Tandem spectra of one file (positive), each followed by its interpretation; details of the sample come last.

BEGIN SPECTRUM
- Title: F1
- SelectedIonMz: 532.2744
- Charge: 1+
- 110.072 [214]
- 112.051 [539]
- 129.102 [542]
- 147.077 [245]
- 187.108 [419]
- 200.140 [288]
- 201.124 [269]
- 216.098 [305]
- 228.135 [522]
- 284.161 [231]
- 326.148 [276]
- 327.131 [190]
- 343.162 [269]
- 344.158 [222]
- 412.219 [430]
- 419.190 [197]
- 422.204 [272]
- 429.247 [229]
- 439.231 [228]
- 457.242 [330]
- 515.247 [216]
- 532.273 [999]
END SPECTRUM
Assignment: Formula only (level 4): C21H37N7O9, [M+H]+. Retention time: 40 s.
Peaks:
- m/z 110.072 C5H8N3+
- m/z 112.051 C4H6N3O+
- m/z 147.077 C5H11N2O3+
- m/z 187.108 C8H15N2O3+
- m/z 200.140 C9H18N3O2+
- m/z 201.124 C9H17N2O3+
- m/z 216.098 C8H14N3O4+
- m/z 228.135 C10H18N3O3+
- m/z 284.161 C13H22N3O4+
- m/z 326.148 C15H22N2O6+•
- m/z 327.131 C13H19N4O6+
- m/z 343.162 C14H23N4O6+ (C7H15N3O3 lost)
- m/z 412.219 C18H30N5O6+ (C3H8N2O3 lost)
- m/z 422.204 C19H28N5O6+ (C2H10N2O3 lost)
- m/z 429.247 C18H33N6O6+ (C3H5NO3 lost)
- m/z 439.231 C19H31N6O6+ (C2H7NO3 lost)
- m/z 515.247 C21H35N6O9+ (NH3 lost)
- m/z 532.273 C21H38N7O9+ (precursor)

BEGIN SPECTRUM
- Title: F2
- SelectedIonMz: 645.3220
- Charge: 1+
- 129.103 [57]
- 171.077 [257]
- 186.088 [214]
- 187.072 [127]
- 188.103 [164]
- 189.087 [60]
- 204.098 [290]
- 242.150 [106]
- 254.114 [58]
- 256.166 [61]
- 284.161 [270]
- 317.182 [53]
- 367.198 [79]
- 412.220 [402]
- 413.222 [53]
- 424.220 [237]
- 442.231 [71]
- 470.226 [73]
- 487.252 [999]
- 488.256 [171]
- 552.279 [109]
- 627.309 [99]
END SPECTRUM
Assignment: Ion C26H45N8O11+, likely [M+H]+ of C26H44N8O11; structure open. Retention time: 68 s.
Peaks:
- m/z 171.077 C7H11N2O3+
- m/z 186.088 C7H12N3O3+
- m/z 187.072 C7H11N2O4+
- m/z 188.103 C7H14N3O3+
- m/z 242.150 C11H20N3O3+
- m/z 254.114 C11H16N3O4+
- m/z 256.166 C12H22N3O3+
- m/z 412.220 C18H30N5O6+
- m/z 424.220 C19H30N5O6+
- m/z 442.231 C19H32N5O7+
- m/z 552.279 C24H38N7O8+ (C2H7NO3 lost)
- m/z 627.309 C26H43N8O10+ (H2O lost)

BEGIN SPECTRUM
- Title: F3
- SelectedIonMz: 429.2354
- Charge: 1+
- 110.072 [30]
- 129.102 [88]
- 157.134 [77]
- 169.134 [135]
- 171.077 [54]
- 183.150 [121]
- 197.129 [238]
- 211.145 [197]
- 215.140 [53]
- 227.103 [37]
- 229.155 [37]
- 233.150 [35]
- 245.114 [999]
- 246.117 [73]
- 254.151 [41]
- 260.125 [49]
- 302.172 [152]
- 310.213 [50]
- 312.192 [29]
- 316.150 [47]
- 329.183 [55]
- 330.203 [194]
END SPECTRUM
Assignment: Ion C19H33N4O7+, likely [M+H]+ of C19H32N4O7; structure open. Retention time: 90 s.
Peaks:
- m/z 157.134 C8H17N2O+
- m/z 169.134 C9H17N2O+
- m/z 171.077 C7H11N2O3+
- m/z 183.150 C10H19N2O+
- m/z 197.129 C10H17N2O2+
- m/z 211.145 C11H19N2O2+
- m/z 215.140 C10H19N2O3+
- m/z 245.114 C10H17N2O5+ (C9H16N2O2 lost)
- m/z 254.151 C12H20N3O3+ (C7H13NO4 lost)
- m/z 260.125 C10H18N3O5+ (C9H15NO2 lost)
- m/z 302.172 C13H24N3O5+ (C6H9NO2 lost)
- m/z 310.213 C16H28N3O3+ (C3H5NO4 lost)
- m/z 316.150 C13H22N3O6+ (C6H11NO lost)
- m/z 329.183 C14H25N4O5+ (C5H8O2 lost)
- m/z 330.203 C15H28N3O5+ (C4H5NO2 lost)

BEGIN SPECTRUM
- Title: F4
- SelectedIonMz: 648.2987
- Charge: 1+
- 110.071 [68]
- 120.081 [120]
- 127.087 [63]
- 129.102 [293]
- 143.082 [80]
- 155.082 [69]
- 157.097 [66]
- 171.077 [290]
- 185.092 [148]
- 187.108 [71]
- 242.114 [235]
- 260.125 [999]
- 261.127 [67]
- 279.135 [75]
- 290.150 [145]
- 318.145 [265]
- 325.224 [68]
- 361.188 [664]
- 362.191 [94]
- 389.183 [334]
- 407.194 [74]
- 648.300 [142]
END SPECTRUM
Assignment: Ion C29H42N7O10+, likely [M+H]+ of C29H41N7O10; structure open. Retention time: 126 s.
Peaks:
- m/z 110.071 C5H8N3+
- m/z 127.087 C6H11N2O+
- m/z 143.082 C6H11N2O2+
- m/z 155.082 C7H11N2O2+
- m/z 157.097 C7H13N2O2+
- m/z 171.077 C7H11N2O3+
- m/z 185.092 C8H13N2O3+
- m/z 187.108 C8H15N2O3+
- m/z 260.125 C10H18N3O5+
- m/z 290.150 C15H20N3O3+
- m/z 318.145 C16H20N3O4+
- m/z 325.224 C16H29N4O3+
- m/z 361.188 C18H25N4O4+
- m/z 389.183 C19H25N4O5+
- m/z 648.300 C29H42N7O10+ (precursor)

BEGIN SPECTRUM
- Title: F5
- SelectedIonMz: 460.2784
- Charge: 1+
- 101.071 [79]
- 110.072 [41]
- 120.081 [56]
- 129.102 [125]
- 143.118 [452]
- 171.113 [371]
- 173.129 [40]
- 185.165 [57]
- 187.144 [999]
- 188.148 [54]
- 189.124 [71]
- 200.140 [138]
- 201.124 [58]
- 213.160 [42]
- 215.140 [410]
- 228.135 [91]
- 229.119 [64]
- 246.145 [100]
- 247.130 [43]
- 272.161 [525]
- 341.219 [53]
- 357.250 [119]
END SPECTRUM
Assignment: Ion C20H38N5O7+, likely [M+H]+ of C20H37N5O7; structure open. Retention time: 135 s.
Peaks:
- m/z 101.071 C4H9N2O+
- m/z 110.072 C5H8N3+
- m/z 143.118 C7H15N2O+
- m/z 171.113 C8H15N2O2+
- m/z 173.129 C8H17N2O2+
- m/z 185.165 C10H21N2O+
- m/z 187.144 C9H19N2O2+
- m/z 189.124 C8H17N2O3+
- m/z 200.140 C9H18N3O2+
- m/z 201.124 C9H17N2O3+
- m/z 213.160 C11H21N2O2+
- m/z 215.140 C10H19N2O3+
- m/z 228.135 C10H18N3O3+
- m/z 229.119 C10H17N2O4+
- m/z 246.145 C10H20N3O4+
- m/z 247.130 C10H19N2O5+
- m/z 272.161 C12H22N3O4+ (C8H16N2O3 lost)
- m/z 341.219 C16H29N4O4+ (C4H9NO3 lost)
- m/z 357.250 C17H33N4O4+ (C3H5NO3 lost)

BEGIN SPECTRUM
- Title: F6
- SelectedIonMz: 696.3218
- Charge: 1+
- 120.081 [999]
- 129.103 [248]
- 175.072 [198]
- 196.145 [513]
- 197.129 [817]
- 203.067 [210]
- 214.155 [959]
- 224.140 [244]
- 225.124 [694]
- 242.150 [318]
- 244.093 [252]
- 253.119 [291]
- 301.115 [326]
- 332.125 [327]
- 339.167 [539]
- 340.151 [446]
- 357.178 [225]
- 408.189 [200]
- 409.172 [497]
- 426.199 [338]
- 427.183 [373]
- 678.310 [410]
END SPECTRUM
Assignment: Ion C30H46N7O12+, likely [M+H]+ of C30H45N7O12; structure open. Likely class: Polypeptides. Retention time: 136 s.
Peaks:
- m/z 175.072 C6H11N2O4+
- m/z 196.145 C10H18N3O+
- m/z 197.129 C10H17N2O2+
- m/z 203.067 C7H11N2O5+
- m/z 214.155 C10H20N3O2+
- m/z 224.140 C11H18N3O2+
- m/z 225.124 C11H17N2O3+
- m/z 242.150 C11H20N3O3+
- m/z 253.119 C12H17N2O4+
- m/z 301.115 C11H17N4O6+
- m/z 339.167 C15H23N4O5+
- m/z 357.178 C15H25N4O6+
- m/z 408.189 C18H26N5O6+
- m/z 426.199 C18H28N5O7+
- m/z 678.310 C30H44N7O11+ (H2O lost)

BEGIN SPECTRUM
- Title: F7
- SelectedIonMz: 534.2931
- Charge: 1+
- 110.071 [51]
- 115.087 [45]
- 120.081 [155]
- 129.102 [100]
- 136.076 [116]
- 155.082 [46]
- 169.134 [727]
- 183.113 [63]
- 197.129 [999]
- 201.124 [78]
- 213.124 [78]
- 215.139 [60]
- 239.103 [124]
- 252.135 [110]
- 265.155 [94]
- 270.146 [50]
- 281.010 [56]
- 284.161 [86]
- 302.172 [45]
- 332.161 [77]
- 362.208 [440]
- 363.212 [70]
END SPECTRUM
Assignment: Ion C26H40N5O7+, likely [M+H]+ of C26H39N5O7; structure open. Retention time: 164 s.
Peaks:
- m/z 110.071 C5H8N3+
- m/z 115.087 C5H11N2O+
- m/z 136.076 C8H10NO+
- m/z 155.082 C7H11N2O2+
- m/z 169.134 C9H17N2O+
- m/z 183.113 C9H15N2O2+
- m/z 197.129 C10H17N2O2+
- m/z 201.124 C9H17N2O3+
- m/z 213.124 C10H17N2O3+
- m/z 215.139 C10H19N2O3+
- m/z 239.103 C11H15N2O4+
- m/z 252.135 C12H18N3O3+
- m/z 265.155 C14H21N2O3+
- m/z 270.146 C12H20N3O4+
- m/z 284.161 C13H22N3O4+
- m/z 302.172 C13H24N3O5+
- m/z 332.161 C17H22N3O4+
- m/z 362.208 C19H28N3O4+ (C7H12N2O3 lost)

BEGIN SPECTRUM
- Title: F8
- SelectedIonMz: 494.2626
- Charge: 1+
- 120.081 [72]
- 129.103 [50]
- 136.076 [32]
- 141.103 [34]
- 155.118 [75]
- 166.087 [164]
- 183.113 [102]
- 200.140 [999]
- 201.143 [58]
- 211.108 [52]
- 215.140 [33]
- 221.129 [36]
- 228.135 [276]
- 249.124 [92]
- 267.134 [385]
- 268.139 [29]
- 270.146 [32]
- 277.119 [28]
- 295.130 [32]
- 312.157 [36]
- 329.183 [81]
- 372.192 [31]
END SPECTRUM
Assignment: Ion C23H36N5O7+, likely [M+H]+ of C23H35N5O7; structure open. Retention time: 174 s.
Peaks:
- m/z 155.118 C8H15N2O+
- m/z 166.087 C9H12NO2+
- m/z 183.113 C9H15N2O2+
- m/z 200.140 C9H18N3O2+
- m/z 211.108 C10H15N2O3+
- m/z 228.135 C10H18N3O3+
- m/z 249.124 C13H17N2O3+
- m/z 267.134 C13H19N2O4+
- m/z 329.183 C14H25N4O5+ (C9H11NO2 lost)

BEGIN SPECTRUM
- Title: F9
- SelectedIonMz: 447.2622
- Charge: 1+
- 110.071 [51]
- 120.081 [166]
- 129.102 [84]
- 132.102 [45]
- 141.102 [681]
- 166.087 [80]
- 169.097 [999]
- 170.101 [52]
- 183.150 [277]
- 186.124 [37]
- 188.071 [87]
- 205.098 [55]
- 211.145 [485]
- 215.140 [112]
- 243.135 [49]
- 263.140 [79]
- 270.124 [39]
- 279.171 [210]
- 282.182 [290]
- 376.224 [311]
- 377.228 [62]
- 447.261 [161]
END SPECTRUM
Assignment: Ion C23H35N4O5+, likely [M+H]+ of C23H34N4O5; structure open. Retention time: 186 s.
Possible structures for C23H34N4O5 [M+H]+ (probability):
- CC(C)CC(NC(=O)C1CCCN1C(=O)C(C)N)C(=O)NC(Cc1ccccc1)C(=O)O (in silico), p=0.07
- CCC(C)C(NC(=O)C1CCCN1C(=O)C(C)N)C(=O)NC(Cc1ccccc1)C(=O)O (in silico), p=0.03
- none of these, p=0.90
Peaks:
- m/z 110.071 C5H8N3+
- m/z 132.102 C6H14NO2+
- m/z 141.102 C7H13N2O+
- m/z 166.087 C9H12NO2+
- m/z 169.097 C8H13N2O2+
- m/z 183.150 C10H19N2O+
- m/z 188.071 C11H10NO2+
- m/z 205.098 C11H13N2O2+
- m/z 211.145 C11H19N2O2+
- m/z 215.140 C10H19N2O3+
- m/z 243.135 C11H19N2O4+
- m/z 263.140 C14H19N2O3+ (C9H16N2O2 lost)
- m/z 279.171 C15H23N2O3+ (C8H12N2O2 lost)
- m/z 282.182 C14H24N3O3+ (C9H11NO2 lost)
- m/z 376.224 C20H30N3O4+ (C3H5NO lost)
- m/z 447.261 C23H35N4O5+ (precursor)

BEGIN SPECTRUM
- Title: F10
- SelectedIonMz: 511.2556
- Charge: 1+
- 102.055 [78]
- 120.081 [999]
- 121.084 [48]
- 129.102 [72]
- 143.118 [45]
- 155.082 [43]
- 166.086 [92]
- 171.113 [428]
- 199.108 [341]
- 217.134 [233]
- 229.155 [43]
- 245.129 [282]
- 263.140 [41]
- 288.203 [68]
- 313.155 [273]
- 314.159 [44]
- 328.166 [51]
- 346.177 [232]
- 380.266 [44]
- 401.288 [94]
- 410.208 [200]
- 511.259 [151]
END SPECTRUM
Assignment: Ion C27H35N4O6+, likely [M+H]+ of C27H34N4O6; structure open. Retention time: 205 s.
Possible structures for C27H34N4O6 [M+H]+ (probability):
- CC(O)C(N)C(=O)N1CCCC1C(=O)NC(Cc1ccccc1)C(=O)NC(Cc1ccccc1)C(=O)O (in silico), p=0.19
- none of these, p=0.81
Peaks:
- m/z 102.055 C4H8NO2+
- m/z 143.118 C7H15N2O+
- m/z 155.082 C7H11N2O2+
- m/z 166.086 C9H12NO2+
- m/z 171.113 C8H15N2O2+
- m/z 199.108 C9H15N2O3+
- m/z 217.134 C13H17N2O+
- m/z 229.155 C11H21N2O3+
- m/z 245.129 C14H17N2O2+
- m/z 263.140 C14H19N2O3+
- m/z 313.155 C18H21N2O3+ (C9H14N2O3 lost)
- m/z 328.166 C18H22N3O3+ (C9H13NO3 lost)
- m/z 346.177 C18H24N3O4+ (C9H11NO2 lost)
- m/z 410.208 C23H28N3O4+ (C4H7NO2 lost)
- m/z 511.259 C27H35N4O6+ (precursor)

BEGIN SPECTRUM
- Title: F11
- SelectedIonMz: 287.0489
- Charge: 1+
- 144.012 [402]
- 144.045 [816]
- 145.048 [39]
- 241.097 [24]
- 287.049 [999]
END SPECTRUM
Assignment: Ion C14H11N2O3S+, likely [M+H]+ of C14H10N2O3S; structure open. Retention time: 313 s.
Possible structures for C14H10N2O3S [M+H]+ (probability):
- methyl 2-(1H-indole-3-carbonyl)-1,3-thiazole-4-carboxylate, COC(=O)c1csc(C(=O)c2c[nH]c3ccccc23)n1, p=0.07
- Cc1sc(C(=O)c2c[nH]c3ccccc23)nc1C(=O)O, p=0.05
- O=C(O)c1csc(CC(=O)c2c[nH]c3ccccc23)n1 (in silico), p=0.05
- O=C(O)Cc1csc(C(=O)c2c[nH]c3ccccc23)n1 (in silico), p=0.03
- none of these, p=0.80
Peaks:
- m/z 144.012 C5H6NO2S+ (C9H5NO lost)
- m/z 144.045 C9H6NO+ (C5H5NO2S lost)
- m/z 287.049 C14H11N2O3S+ (precursor)

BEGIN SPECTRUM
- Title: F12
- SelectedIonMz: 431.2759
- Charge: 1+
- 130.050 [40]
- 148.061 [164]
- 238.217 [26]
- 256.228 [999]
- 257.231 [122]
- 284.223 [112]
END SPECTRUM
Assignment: Ion C21H39N2O7+, likely [M+H]+ of C21H38N2O7; structure open. Retention time: 323 s.
Possible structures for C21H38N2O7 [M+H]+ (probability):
- CCCCCCCC(O)CC(=O)NC(CC(C)C)C(=O)NC(CCC(=O)O)C(=O)O (in silico), p=0.09
- CCCCCCCC(O)CC(=O)NC(C(=O)NC(CCC(=O)O)C(=O)O)C(C)CC (in silico), p=0.06
- none of these, p=0.85
Peaks:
- m/z 130.050 C5H8NO3+
- m/z 148.061 C5H10NO4+
- m/z 256.228 C15H30NO2+ (C6H9NO5 lost)
- m/z 284.223 C16H30NO3+ (C5H9NO4 lost)

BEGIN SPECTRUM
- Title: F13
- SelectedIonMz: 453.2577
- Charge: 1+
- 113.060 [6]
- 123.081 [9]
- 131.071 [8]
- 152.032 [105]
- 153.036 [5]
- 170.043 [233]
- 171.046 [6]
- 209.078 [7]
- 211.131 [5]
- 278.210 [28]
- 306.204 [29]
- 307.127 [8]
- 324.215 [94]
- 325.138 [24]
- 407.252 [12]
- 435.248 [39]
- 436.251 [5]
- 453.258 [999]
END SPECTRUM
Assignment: Ion C21H38N2NaO7+, likely [M+Na]+ of C21H38N2O7; structure open. Retention time: 323 s.
Possible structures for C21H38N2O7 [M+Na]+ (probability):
- CCCCCCCC(O)CC(=O)NC(CC(C)C)C(=O)NC(CCC(=O)O)C(=O)O (in silico), p=0.10
- CCCCCCCC(O)CC(=O)NC(C(=O)NC(CCC(=O)O)C(=O)O)C(C)CC (in silico), p=0.05
- none of these, p=0.85
Peaks:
- m/z 152.032 C5H7NNaO3+
- m/z 170.043 C5H9NNaO4+
- m/z 278.210 C15H29NNaO2+ (C6H9NO5 lost)
- m/z 306.204 C16H29NNaO3+ (C5H9NO4 lost)
- m/z 324.215 C16H31NNaO4+ (C5H7NO3 lost)
- m/z 325.138 C13H22N2NaO6+ (C8H16O lost)
- m/z 407.252 C20H36N2NaO5+ (CH2O2 lost)
- m/z 435.248 C21H36N2NaO6+ (H2O lost)
- m/z 453.258 C21H38N2NaO7+ (precursor)

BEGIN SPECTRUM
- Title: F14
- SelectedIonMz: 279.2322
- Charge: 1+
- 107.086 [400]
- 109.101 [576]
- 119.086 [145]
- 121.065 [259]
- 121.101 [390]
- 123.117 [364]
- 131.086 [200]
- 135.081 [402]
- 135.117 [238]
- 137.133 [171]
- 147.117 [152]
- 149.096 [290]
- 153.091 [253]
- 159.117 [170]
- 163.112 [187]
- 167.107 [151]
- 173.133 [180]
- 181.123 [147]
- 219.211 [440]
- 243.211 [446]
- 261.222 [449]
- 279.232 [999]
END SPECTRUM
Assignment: Ion formula C18H31O2+; adduct and structure open. Retention time: 379 s.
Peaks:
- m/z 107.086 C8H11+ (C10H20O2 lost)
- m/z 109.101 C8H13+ (C10H18O2 lost)
- m/z 119.086 C9H11+ (C9H20O2 lost)
- m/z 121.065 C8H9O+ (C10H22O lost)
- m/z 121.101 C9H13+ (C9H18O2 lost)
- m/z 123.117 C9H15+ (C9H16O2 lost)
- m/z 131.086 C10H11+ (C8H20O2 lost)
- m/z 135.081 C9H11O+ (C9H20O lost)
- m/z 135.117 C10H15+ (C8H16O2 lost)
- m/z 137.133 C10H17+ (C8H14O2 lost)
- m/z 147.117 C11H15+ (C7H16O2 lost)
- m/z 149.096 C10H13O+ (C8H18O lost)
- m/z 153.091 C9H13O2+ (C9H18 lost)
- m/z 163.112 C11H15O+ (C7H16O lost)
- m/z 167.107 C10H15O2+ (C8H16 lost)
- m/z 181.123 C11H17O2+ (C7H14 lost)
- m/z 219.211 C16H27+ (C2H4O2 lost)
- m/z 243.211 C18H27+ (2 H2O lost)
- m/z 261.222 C18H29O+ (H2O lost)
- m/z 279.232 C18H31O2+ (precursor)

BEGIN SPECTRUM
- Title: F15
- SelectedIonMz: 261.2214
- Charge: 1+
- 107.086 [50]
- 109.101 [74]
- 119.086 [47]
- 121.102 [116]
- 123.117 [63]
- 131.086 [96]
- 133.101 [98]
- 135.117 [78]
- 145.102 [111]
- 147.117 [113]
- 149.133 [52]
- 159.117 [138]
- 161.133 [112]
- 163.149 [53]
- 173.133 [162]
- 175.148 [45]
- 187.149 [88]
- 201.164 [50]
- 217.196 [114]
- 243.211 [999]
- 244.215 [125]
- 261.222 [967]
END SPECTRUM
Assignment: Ion formula C18H29O+; adduct and structure open. Co-elutes with F14, which gives this ion as a fragment: possibly formed in the source. Retention time: 380 s.
Peaks:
- m/z 107.086 C8H11+ (C10H18O lost)
- m/z 109.101 C8H13+ (C10H16O lost)
- m/z 119.086 C9H11+ (C9H18O lost)
- m/z 121.102 C9H13+ (C9H16O lost)
- m/z 123.117 C9H15+ (C9H14O lost)
- m/z 131.086 C10H11+ (C8H18O lost)
- m/z 133.101 C10H13+ (C8H16O lost)
- m/z 135.117 C10H15+ (C8H14O lost)
- m/z 145.102 C11H13+ (C7H16O lost)
- m/z 147.117 C11H15+ (C7H14O lost)
- m/z 149.133 C11H17+ (C7H12O lost)
- m/z 159.117 C12H15+ (C6H14O lost)
- m/z 161.133 C12H17+ (C6H12O lost)
- m/z 163.149 C12H19+ (C6H10O lost)
- m/z 173.133 C13H17+ (C5H12O lost)
- m/z 175.148 C13H19+ (C5H10O lost)
- m/z 187.149 C14H19+ (C4H10O lost)
- m/z 201.164 C15H21+ (C3H8O lost)
- m/z 217.196 C16H25+ (C2H4O lost)
- m/z 243.211 C18H27+ (H2O lost)
- m/z 261.222 C18H29O+ (precursor)

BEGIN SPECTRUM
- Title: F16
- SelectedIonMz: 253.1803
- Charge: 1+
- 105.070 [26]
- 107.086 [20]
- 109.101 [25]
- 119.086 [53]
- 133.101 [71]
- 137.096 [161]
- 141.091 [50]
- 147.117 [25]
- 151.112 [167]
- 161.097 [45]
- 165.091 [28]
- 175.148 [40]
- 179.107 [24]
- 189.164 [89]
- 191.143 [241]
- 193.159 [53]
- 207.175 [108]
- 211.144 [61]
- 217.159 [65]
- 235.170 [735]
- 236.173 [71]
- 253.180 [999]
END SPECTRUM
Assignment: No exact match. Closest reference: 5-hydroxyculmorin, CC1(C)C(O)CCC2(C)C3C(O)CC2(C)C(O)C31 ([M+H-H2O]+ 237.1849), shifted by +15.9949 (+O). That gives C15H25O3+. The formula is firmer than the structure. Retention time: 447 s.
Peaks:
- m/z 105.070 C8H9+ (C7H16O3 lost)
- m/z 107.086 C8H11+ (C7H14O3 lost)
- m/z 109.101 C8H13+ (C7H12O3 lost)
- m/z 119.086 C9H11+ (C6H14O3 lost)
- m/z 133.101 C10H13+ (C5H12O3 lost)
- m/z 137.096 C9H13O+ (C6H12O2 lost)
- m/z 141.091 C8H13O2+ (C7H12O lost)
- m/z 147.117 C11H15+ (C4H10O3 lost)
- m/z 151.112 C10H15O+ (C5H10O2 lost)
- m/z 165.091 C10H13O2+ (C5H12O lost)
- m/z 175.148 C13H19+ (C2H6O3 lost)
- m/z 179.107 C11H15O2+ (C4H10O lost)
- m/z 191.143 C13H19O+ (C2H6O2 lost)
- m/z 193.159 C13H21O+ (C2H4O2 lost)
- m/z 207.175 C14H23O+ (CH2O2 lost)
- m/z 217.159 C15H21O+ (2 H2O lost)
- m/z 235.170 C15H23O2+ (H2O lost)
- m/z 253.180 C15H25O3+ (precursor)

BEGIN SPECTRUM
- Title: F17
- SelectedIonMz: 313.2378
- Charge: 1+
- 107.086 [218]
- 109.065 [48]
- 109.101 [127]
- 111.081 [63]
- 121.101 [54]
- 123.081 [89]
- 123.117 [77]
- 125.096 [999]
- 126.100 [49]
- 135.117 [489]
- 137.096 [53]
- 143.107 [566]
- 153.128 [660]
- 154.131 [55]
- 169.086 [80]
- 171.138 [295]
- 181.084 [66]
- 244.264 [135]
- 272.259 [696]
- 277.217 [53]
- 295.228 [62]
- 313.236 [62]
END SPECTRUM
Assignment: Ion formula C18H33O4+; adduct and structure open. Retention time: 451 s.
Peaks:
- m/z 107.086 C8H11+
- m/z 109.065 C7H9O+
- m/z 109.101 C8H13+
- m/z 111.081 C7H11O+
- m/z 121.101 C9H13+ (C9H20O4 lost)
- m/z 123.081 C8H11O+ (C10H22O3 lost)
- m/z 123.117 C9H15+ (C9H18O4 lost)
- m/z 125.096 C8H13O+ (C10H20O3 lost)
- m/z 135.117 C10H15+ (C8H18O4 lost)
- m/z 137.096 C9H13O+ (C9H20O3 lost)
- m/z 143.107 C8H15O2+ (C10H18O2 lost)
- m/z 153.128 C10H17O+ (C8H16O3 lost)
- m/z 169.086 C9H13O3+ (C9H20O lost)
- m/z 171.138 C10H19O2+ (C8H14O2 lost)
- m/z 277.217 C18H29O2+ (2 H2O lost)
- m/z 295.228 C18H31O3+ (H2O lost)
- m/z 313.236 C18H33O4+ (precursor)

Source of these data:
Organism: Methylibium sp. CF468
Instrument: Q Exactive
Study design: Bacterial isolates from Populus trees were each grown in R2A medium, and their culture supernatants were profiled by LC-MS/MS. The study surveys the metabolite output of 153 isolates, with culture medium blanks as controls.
Extract: methanol-water (1:1)
Method: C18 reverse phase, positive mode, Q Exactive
Strain: Methylibium sp. CF468
Material: culture supernatant
Medium: R2A
Project: Populus trees 153 microbial isolates
Tags: Populus tree, Plant-microbiome
